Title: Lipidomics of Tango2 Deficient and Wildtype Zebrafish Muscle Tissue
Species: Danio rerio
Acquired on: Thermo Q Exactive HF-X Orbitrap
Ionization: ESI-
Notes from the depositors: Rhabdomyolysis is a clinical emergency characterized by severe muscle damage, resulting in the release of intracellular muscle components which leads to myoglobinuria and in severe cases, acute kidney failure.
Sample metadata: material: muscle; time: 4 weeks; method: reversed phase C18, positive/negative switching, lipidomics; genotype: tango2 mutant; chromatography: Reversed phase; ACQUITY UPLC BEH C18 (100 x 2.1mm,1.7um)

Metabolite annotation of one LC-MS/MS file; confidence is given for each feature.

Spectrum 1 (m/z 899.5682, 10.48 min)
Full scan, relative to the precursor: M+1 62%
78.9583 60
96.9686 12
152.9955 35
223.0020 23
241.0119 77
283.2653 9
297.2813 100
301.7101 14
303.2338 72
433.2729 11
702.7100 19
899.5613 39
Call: Head-group and chain ions give phosphatidylinositol: PI 19:0_20:4, C48H85O13P, [M-H]-.
Annotated peaks: m/z 152.9955 C3H6O5P-; m/z 223.0020 C6H8O7P-; m/z 241.0119 C6H10O8P-; m/z 283.2653 C18H35O2-; m/z 297.2813 C19H37O2-; m/z 303.2338 C20H31O2-; m/z 433.2729 C22H42O6P-; m/z 899.5613 precursor

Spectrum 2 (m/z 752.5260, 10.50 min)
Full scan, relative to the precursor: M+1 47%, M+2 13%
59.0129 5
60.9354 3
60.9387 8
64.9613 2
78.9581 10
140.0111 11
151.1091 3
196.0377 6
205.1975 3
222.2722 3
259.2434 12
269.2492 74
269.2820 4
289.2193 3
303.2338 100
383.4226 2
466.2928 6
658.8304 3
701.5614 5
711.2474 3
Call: Level 3: PE 17:0_20:4 | C42H76NO8P | [M-H]-.
Annotated peaks: m/z 140.0111 C6H4O4-•; m/z 259.2434 C19H31-; m/z 269.2492 C17H33O2-; m/z 303.2338 C20H31O2-

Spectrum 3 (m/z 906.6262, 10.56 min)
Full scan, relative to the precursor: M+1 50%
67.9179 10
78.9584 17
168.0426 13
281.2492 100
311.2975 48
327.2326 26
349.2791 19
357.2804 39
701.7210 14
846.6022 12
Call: [M+HCOO]- of PC 42:6, C50H88NO8P (rule-based lipid annotation).
Annotated peaks: m/z 168.0426 C8H8O4-•; m/z 281.2492 C18H33O2-; m/z 311.2975 C20H39O2-; m/z 327.2326 C15H36O5P-; m/z 349.2791 C25H35N-•; m/z 357.2804 C24H37O2-

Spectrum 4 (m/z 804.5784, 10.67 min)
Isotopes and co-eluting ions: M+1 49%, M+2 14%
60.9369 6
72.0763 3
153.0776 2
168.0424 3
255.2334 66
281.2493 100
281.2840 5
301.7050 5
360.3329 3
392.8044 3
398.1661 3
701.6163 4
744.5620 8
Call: Lipid: PC 16:0_18:1 (C42H82NO8P, [M+HCOO]-).
Annotated peaks: m/z 255.2334 C16H31O2-; m/z 281.2493 C18H33O2-

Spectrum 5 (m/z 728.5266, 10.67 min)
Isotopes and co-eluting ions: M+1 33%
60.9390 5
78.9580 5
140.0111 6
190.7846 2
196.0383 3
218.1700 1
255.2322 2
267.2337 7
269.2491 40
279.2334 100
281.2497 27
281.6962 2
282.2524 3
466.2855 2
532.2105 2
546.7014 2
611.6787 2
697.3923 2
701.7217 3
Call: phosphatidylethanolamine; PE 17:0_18:2; C40H76NO8P; [M-H]-. Double-bond positions are not determined.
Annotated peaks: m/z 267.2337 C17H31O2-; m/z 269.2491 C17H33O2-; m/z 279.2334 C18H31O2-; m/z 281.2497 C18H33O2-
